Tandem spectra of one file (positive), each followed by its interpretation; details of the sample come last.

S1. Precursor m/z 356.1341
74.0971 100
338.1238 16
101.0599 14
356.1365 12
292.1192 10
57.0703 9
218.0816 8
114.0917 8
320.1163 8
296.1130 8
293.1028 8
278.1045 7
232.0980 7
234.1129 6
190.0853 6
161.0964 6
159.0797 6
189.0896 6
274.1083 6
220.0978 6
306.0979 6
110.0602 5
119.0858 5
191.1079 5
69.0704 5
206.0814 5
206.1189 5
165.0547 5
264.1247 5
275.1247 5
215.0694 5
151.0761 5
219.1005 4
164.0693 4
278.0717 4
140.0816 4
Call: Likely formula C16H21NO8 ([M+H]+, ion C16H22NO8+). Confidence 0.84. Elutes at 189 s.
Peak assignments: 356.1365 = C16H22NO8+ (precursor); 338.1238 = C16H20NO7+ (loss of H2O); 306.0979 = C15H16NO6+ (loss of CH6O2); 296.1130 = C14H18NO6+ (loss of C2H4O2); 293.1028 = C15H17O6+ (loss of CH5NO2); 292.1192 = C15H18NO5+ (loss of CH2O2 + H2O); 274.1083 = C15H16NO4+ (loss of CH6O4); 264.1247 = C14H18NO4+ (loss of C2H4O4); 234.1129 = C13H16NO3+ (loss of C3H6O5); 232.0980 = C13H14NO3+ (loss of C3H8O5); 220.0978 = C12H14NO3+ (loss of C4H8O5); 218.0816 = C12H12NO3+ (loss of C4H10O5); 206.1189 = C12H16NO2+ (loss of C4H6O6); 206.0814 = C11H12NO3+ (loss of C5H10O5); 191.1079 = C12H15O2+ (loss of C4H7NO6); 165.0547 = C9H9O3+ (loss of C7H13NO5); 161.0964 = C11H13O+ (loss of C5H9NO7); 151.0761 = C9H11O2+; 119.0858 = C9H11+; 114.0917 = C6H12NO+; 110.0602 = C6H8NO+; 101.0599 = C5H9O2+; 74.0971 = C4H12N+; 69.0704 = C5H9+; 57.0703 = C4H9+

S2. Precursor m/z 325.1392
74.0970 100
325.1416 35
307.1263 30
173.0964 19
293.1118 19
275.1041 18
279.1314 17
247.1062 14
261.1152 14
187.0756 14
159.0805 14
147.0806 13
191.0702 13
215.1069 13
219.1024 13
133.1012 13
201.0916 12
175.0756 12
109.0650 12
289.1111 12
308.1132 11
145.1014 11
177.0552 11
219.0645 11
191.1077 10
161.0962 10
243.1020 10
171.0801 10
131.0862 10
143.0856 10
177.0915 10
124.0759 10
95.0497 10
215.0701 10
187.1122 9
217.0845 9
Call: Tentative composition C15H21N2O6+. Another ion of the same compound would help confirm this. Confidence 0.79. Elutes at 172 s.
Peak assignments: 325.1416 = C15H21N2O6+ (precursor); 308.1132 = C15H18NO6+ (loss of NH3); 275.1041 = C14H15N2O4+ (loss of CH6O2); 219.1024 = C13H15O3+ (loss of C2H6N2O3); 215.1069 = C14H15O2+ (loss of CH6N2O4); 215.0701 = C13H11O3+ (loss of C2H10N2O3); 201.0916 = C13H13O2+ (loss of C2H8N2O4); 191.1077 = C12H15O2+ (loss of C3H6N2O4); 191.0702 = C11H11O3+ (loss of C4H10N2O3); 187.1122 = C13H15O+ (loss of C2H6N2O5); 187.0756 = C12H11O2+ (loss of C3H10N2O4); 177.0915 = C11H13O2+ (loss of C4H8N2O4); 177.0552 = C10H9O3+ (loss of C5H12N2O3); 175.0756 = C11H11O2+ (loss of C4H10N2O4); 173.0964 = C12H13O+ (loss of C3H8N2O5); 171.0801 = C12H11O+ (loss of C3H10N2O5); 161.0962 = C11H13O+ (loss of C4H8N2O5); 159.0805 = C11H11O+ (loss of C4H10N2O5); 147.0806 = C10H11O+ (loss of C5H10N2O5); 145.1014 = C11H13+ (loss of C4H8N2O6); 143.0856 = C11H11+ (loss of C4H10N2O6); 133.1012 = C10H13+ (loss of C5H8N2O6); 131.0862 = C10H11+ (loss of C5H10N2O6); 124.0759 = C7H10NO+; 109.0650 = C7H9O+; 95.0497 = C6H7O+; 74.0970 = C4H12N+

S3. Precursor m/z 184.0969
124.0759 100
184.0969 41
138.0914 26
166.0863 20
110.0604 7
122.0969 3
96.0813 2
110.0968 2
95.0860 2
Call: Likely formula C9H13NO3 ([M+H]+, ion C9H14NO3+). Confidence 0.91. Elutes at 194 s.
Ranked candidates for C9H13NO3 [M+H]+: CC1(C)OC(=O)C2C(=O)NCCC21 (0.07); O=C(O)CC12CCCN1C(=O)CC2 (in silico) (0.04); other (0.89)
Peak assignments: 184.0969 = C9H14NO3+ (precursor); 166.0863 = C9H12NO2+ (loss of H2O); 138.0914 = C8H12NO+ (loss of CH2O2); 124.0759 = C7H10NO+ (loss of C2H4O2); 110.0604 = C6H8NO+ (loss of C3H6O2)

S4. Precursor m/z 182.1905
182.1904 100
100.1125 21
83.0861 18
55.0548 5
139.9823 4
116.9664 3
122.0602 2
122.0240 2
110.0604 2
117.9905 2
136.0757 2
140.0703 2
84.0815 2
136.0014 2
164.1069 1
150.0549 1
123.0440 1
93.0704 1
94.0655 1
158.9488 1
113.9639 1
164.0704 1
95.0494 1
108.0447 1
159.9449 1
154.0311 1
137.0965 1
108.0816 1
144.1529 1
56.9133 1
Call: Composition C12H24N+; not identified further. Confidence 1.00. Elutes at 192 s.
Peak assignments: 182.1904 = C12H24N+ (precursor); 100.1125 = C6H14N+ (loss of C6H10); 93.0704 = C7H9+ (loss of C5H15N); 84.0815 = C5H10N+ (loss of C7H14); 83.0861 = C6H11+ (loss of C6H13N); 55.0548 = C4H7+ (loss of C8H17N)

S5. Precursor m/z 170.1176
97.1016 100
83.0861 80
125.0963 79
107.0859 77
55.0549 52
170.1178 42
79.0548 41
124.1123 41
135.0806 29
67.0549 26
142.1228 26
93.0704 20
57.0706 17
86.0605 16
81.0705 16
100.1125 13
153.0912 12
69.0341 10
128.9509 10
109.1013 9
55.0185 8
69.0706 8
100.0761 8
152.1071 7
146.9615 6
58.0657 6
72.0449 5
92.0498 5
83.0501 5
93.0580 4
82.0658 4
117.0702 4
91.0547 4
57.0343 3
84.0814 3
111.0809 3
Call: Level 3: related to the [M+H-H2O]+ ion of Azelaic acid, O=C(O)CCCCCCCC(=O)O, with +HN -O (-0.9840 Da). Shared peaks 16, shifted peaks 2. That gives C9H16NO2+. The scaffold is a hypothesis. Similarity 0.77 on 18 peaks. Elutes at 200 s.
Peak assignments: 170.1178 = C9H16NO2+ (precursor); 135.0806 = C9H11O+ (loss of H2O + NH3); 125.0963 = C8H13O+ (loss of CH3NO); 124.1123 = C8H14N+ (loss of CH2O2); 111.0809 = C7H11O+ (loss of C2H5NO); 107.0859 = C8H11+ (loss of CH5NO2); 100.1125 = C6H14N+ (loss of C3H2O2); 97.1016 = C7H13+ (loss of C2H3NO2); 93.0704 = C7H9+ (loss of C2H7NO2); 91.0547 = C7H7+ (loss of C2H9NO2); 86.0605 = C4H8NO+ (loss of C5H8O); 83.0861 = C6H11+ (loss of C3H5NO2); 83.0501 = C5H7O+ (loss of C4H9NO); 82.0658 = C5H8N+ (loss of C4H8O2); 81.0705 = C6H9+ (loss of C3H7NO2); 79.0548 = C6H7+ (loss of C3H9NO2); 72.0449 = C3H6NO+ (loss of C6H10O); 69.0706 = C5H9+ (loss of C4H7NO2); 69.0341 = C4H5O+ (loss of C5H11NO); 67.0549 = C5H7+ (loss of C4H9NO2); 58.0657 = C3H8N+ (loss of C6H8O2); 57.0343 = C3H5O+ (loss of C6H11NO); 55.0549 = C4H7+ (loss of C5H9NO2); 55.0185 = C3H3O+ (loss of C6H13NO)

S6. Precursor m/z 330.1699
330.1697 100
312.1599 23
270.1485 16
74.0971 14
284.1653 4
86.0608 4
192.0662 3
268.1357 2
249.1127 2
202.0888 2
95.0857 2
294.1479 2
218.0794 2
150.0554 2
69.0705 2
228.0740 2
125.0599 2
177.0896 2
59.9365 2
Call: Composition C19H24NO4+; not identified further. Confidence 1.00. Elutes at 186 s.
Peak assignments: 330.1697 = C19H24NO4+ (precursor); 312.1599 = C19H22NO3+ (loss of H2O); 284.1653 = C18H22NO2+ (loss of CH2O2); 249.1127 = C14H17O4+ (loss of C5H7N); 192.0662 = C10H10NO3+ (loss of C9H14O); 150.0554 = C8H8NO2+ (loss of C11H16O2); 125.0599 = C7H9O2+; 95.0857 = C7H11+; 86.0608 = C4H8NO+; 74.0971 = C4H12N+; 69.0705 = C5H9+

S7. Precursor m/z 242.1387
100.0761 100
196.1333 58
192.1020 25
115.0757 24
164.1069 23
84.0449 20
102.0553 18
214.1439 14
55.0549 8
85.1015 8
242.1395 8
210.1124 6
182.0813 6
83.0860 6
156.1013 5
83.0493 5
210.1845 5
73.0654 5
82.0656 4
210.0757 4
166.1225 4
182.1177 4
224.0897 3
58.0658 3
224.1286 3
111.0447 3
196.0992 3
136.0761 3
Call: Composition C12H20NO4+; not identified further. Confidence 1.00. Elutes at 163 s.
Peak assignments: 242.1395 = C12H20NO4+ (precursor); 214.1439 = C11H20NO3+ (loss of CO); 210.1124 = C11H16NO3+ (loss of CH4O); 196.1333 = C11H18NO2+ (loss of CH2O2); 192.1020 = C11H14NO2+ (loss of CH6O2); 182.0813 = C9H12NO3+ (loss of C3H8O); 164.1069 = C10H14NO+ (loss of C2H6O3); 115.0757 = C6H11O2+ (loss of C6H9NO2); 102.0553 = C4H8NO2+ (loss of C8H12O2); 100.0761 = C5H10NO+ (loss of C7H10O3); 85.1015 = C6H13+ (loss of C6H7NO4); 84.0449 = C4H6NO+ (loss of C8H14O3); 83.0860 = C6H11+ (loss of C6H9NO4); 83.0493 = C5H7O+ (loss of C7H13NO3); 82.0656 = C5H8N+ (loss of C7H12O4); 73.0654 = C4H9O+ (loss of C8H11NO3); 55.0549 = C4H7+ (loss of C8H13NO4)

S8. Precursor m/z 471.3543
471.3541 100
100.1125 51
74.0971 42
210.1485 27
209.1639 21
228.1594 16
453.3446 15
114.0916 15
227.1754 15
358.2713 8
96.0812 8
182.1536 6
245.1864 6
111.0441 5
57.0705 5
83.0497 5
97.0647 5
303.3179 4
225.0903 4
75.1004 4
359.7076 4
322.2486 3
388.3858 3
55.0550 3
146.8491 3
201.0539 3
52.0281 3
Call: Likely formula C24H46N4O5 ([M+H]+, ion C24H47N4O5+). Likely class: Fatty Acyls. Confidence 0.91. Elutes at 176 s.
Peak assignments: 471.3541 = C24H47N4O5+ (precursor); 453.3446 = C24H45N4O4+ (loss of H2O); 358.2713 = C18H36N3O4+ (loss of C6H11NO); 245.1864 = C12H25N2O3+; 228.1594 = C12H22NO3+; 227.1754 = C12H23N2O2+; 210.1485 = C10H18N4O+•; 114.0916 = C6H12NO+; 111.0441 = C6H7O2+; 100.1125 = C6H14N+; 97.0647 = C6H9O+; 96.0812 = C6H10N+; 83.0497 = C5H7O+; 74.0971 = C4H12N+; 57.0705 = C4H9+; 55.0550 = C4H7+

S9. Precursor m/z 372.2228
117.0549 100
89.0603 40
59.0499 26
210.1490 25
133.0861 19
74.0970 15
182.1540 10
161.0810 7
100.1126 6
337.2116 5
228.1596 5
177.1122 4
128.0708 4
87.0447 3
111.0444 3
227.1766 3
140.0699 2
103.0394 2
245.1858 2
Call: Composition C15H34NO9+; not identified further. Likely class: Carboxylic acids and derivatives. Confidence 0.99. Elutes at 198 s.
Peak assignments: 228.1596 = C12H22NO3+ (loss of C3H12O6); 210.1490 = C12H20NO2+ (loss of C3H14O7); 182.1540 = C11H20NO+ (loss of C4H14O8); 177.1122 = C8H17O4+ (loss of C7H17NO5); 161.0810 = C7H13O4+; 133.0861 = C6H13O3+; 117.0549 = C5H9O3+; 89.0603 = C4H9O2+; 59.0499 = C3H7O+

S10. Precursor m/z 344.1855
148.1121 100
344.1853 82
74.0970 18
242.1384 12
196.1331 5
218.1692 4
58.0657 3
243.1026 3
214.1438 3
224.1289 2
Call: Composition C20H26NO4+; not identified further. Confidence 1.00. Elutes at 188 s.
Peak assignments: 344.1853 = C20H26NO4+ (precursor); 196.1331 = C11H18NO2+ (loss of C9H8O2); 148.1121 = C10H14N+ (loss of C10H12O4); 74.0970 = C4H12N+

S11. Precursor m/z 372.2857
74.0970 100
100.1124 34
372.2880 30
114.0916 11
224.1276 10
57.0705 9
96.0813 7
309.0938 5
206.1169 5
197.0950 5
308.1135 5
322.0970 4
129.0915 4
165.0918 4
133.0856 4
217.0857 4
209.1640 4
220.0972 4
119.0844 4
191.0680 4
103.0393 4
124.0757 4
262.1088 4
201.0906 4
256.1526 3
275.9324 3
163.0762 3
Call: Likely formula C19H37N3O4 ([M+H]+, ion C19H38N3O4+). Confidence 0.91. Elutes at 180 s.
Peak assignments: 372.2880 = C19H38N3O4+ (precursor); 165.0918 = C10H13O2+; 129.0915 = C7H13O2+; 114.0916 = C6H12NO+; 100.1124 = C6H14N+; 96.0813 = C6H10N+; 74.0970 = C4H12N+; 57.0705 = C4H9+

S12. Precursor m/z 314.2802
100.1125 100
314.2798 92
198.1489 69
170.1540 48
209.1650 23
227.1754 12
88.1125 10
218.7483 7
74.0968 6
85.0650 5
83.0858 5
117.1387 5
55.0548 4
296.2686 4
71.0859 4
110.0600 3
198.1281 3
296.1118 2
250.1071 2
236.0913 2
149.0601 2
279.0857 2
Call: Likely formula C17H35N3O2 ([M+H]+, ion C17H36N3O2+). Confidence 0.96. Elutes at 198 s.
Ranked candidates for C17H35N3O2 [M+H]+: CCCCCNC(=O)CCCCC(=O)NCCCCCCN (in silico) (0.20); other (0.80)
Peak assignments: 314.2798 = C17H36N3O2+ (precursor); 227.1754 = C12H23N2O2+ (loss of C5H13N); 198.1489 = C11H20NO2+ (loss of C6H16N2); 170.1540 = C10H20NO+ (loss of C7H16N2O); 117.1387 = C6H17N2+ (loss of C11H19NO2); 100.1125 = C6H14N+; 88.1125 = C5H14N+; 85.0650 = C5H9O+; 83.0858 = C6H11+; 74.0968 = C4H12N+; 55.0548 = C4H7+

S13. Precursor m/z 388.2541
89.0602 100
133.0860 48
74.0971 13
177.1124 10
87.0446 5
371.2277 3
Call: C16H34O9, seen as [M+NH4]+; assigned to Octaethylene glycol, OCCOCCOCCOCCOCCOCCOCCOCCO. Likely class: Organooxygen compounds. Confidence 0.91. Elutes at 170 s.
Ranked candidates for C16H34O9 [M+NH4]+: Octaethylene glycol, OCCOCCOCCOCCOCCOCCOCCOCCO (0.91); other (0.09)
Peak assignments: 177.1124 = C8H17O4+; 133.0860 = C6H13O3+; 89.0602 = C4H9O2+; 87.0446 = C4H7O2+

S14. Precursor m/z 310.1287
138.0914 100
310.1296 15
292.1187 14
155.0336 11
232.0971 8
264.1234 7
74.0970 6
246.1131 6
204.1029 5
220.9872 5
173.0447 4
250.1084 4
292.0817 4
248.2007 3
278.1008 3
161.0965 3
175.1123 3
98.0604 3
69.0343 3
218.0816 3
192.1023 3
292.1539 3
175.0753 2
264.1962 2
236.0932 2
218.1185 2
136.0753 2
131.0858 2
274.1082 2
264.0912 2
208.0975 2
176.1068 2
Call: Composition C15H20NO6+; not identified further. Confidence 0.99. Elutes at 204 s.
Peak assignments: 310.1296 = C15H20NO6+ (precursor); 292.1187 = C15H18NO5+ (loss of H2O); 264.1234 = C14H18NO4+ (loss of CH2O2); 246.1131 = C14H16NO3+ (loss of CH2O2 + H2O); 232.0971 = C13H14NO3+ (loss of C2H6O3); 204.1029 = C12H14NO2+ (loss of C3H6O4); 155.0336 = C7H7O4+ (loss of C8H13NO2); 138.0914 = C8H12NO+ (loss of C7H8O5); 74.0970 = C4H12N+

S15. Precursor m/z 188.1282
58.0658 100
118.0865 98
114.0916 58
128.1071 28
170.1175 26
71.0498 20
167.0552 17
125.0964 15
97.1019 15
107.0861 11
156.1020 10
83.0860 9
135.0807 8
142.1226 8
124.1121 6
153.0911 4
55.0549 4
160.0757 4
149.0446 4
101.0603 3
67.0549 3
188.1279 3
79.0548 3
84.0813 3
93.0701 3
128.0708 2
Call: Composition C9H18NO3+; not identified further. Confidence 1.00. Elutes at 199 s.
Peak assignments: 188.1279 = C9H18NO3+ (precursor); 170.1175 = C9H16NO2+ (loss of H2O); 156.1020 = C8H14NO2+ (loss of CH4O); 153.0911 = C9H13O2+ (loss of H2O + NH3); 142.1226 = C8H16NO+ (loss of CH2O2); 135.0807 = C9H11O+ (loss of 2 H2O + NH3); 128.1071 = C7H14NO+ (loss of C2H4O2); 125.0964 = C8H13O+ (loss of CH5NO2); 124.1121 = C8H14N+ (loss of CH2O2 + H2O); 118.0865 = C5H12NO2+ (loss of C4H6O); 114.0916 = C6H12NO+ (loss of C3H6O2); 107.0861 = C8H11+ (loss of CH7NO3); 97.1019 = C7H13+ (loss of C2H5NO3); 83.0860 = C6H11+ (loss of C3H7NO3); 71.0498 = C4H7O+ (loss of C5H11NO2); 58.0658 = C3H8N+ (loss of C6H10O3); 55.0549 = C4H7+ (loss of C5H11NO3)

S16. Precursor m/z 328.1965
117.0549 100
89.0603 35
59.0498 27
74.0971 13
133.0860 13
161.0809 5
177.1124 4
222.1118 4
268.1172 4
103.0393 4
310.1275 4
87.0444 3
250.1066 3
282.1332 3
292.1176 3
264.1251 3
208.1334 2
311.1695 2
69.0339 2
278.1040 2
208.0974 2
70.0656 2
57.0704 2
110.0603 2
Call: Likely formula C13H26O8 ([M+NH4]+, ion C13H30NO8+). Likely class: Carboxylic acids and derivatives. Confidence 0.97. Elutes at 179 s.
Ranked candidates for C13H26O8 [M+NH4]+: COC(=O)COCCOCCOCCOCCOCCO (0.23); other (0.77)
Peak assignments: 161.0809 = C7H13O4+ (loss of C6H17NO4); 133.0860 = C6H13O3+ (loss of C7H17NO5); 117.0549 = C5H9O3+; 89.0603 = C4H9O2+; 59.0498 = C3H7O+

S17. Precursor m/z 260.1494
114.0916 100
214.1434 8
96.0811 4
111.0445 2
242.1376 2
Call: Likely formula C12H21NO5 ([M+H]+, ion C12H22NO5+). Confidence 0.98. Elutes at 182 s.
Ranked candidates for C12H21NO5 [M+H]+: 6-(5-carboxypentylamino)-6-oxohexanoic acid, O=C(O)CCCCCNC(=O)CCCCC(=O)O (0.46); 6-(6-aminohexanoyloxy)-6-oxohexanoic acid, NCCCCCC(=O)OC(=O)CCCCC(=O)O (0.07); other (0.47)
Peak assignments: 114.0916 = C6H12NO+ (loss of C6H10O4); 96.0811 = C6H10N+ (loss of C6H12O5)

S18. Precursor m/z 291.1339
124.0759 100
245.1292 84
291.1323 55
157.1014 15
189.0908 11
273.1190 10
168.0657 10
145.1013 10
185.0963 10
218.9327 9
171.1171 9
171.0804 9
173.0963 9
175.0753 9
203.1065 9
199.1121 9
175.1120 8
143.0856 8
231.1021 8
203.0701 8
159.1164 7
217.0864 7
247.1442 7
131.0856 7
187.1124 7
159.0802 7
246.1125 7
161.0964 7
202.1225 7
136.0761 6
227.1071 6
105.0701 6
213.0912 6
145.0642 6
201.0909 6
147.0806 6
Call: No confident match or formula. Elutes at 202 s.

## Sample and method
Source given for the study: environmental samples
Instrument: Q Exactive HF
Preparation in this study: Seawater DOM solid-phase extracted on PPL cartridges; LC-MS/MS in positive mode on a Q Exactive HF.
Run details: extract: PPL solid-phase extraction; setting: incubation experiment E2; material: seawater dissolved organic matter; method: LC-MS/MS positive mode, Q Exactive HF
Study: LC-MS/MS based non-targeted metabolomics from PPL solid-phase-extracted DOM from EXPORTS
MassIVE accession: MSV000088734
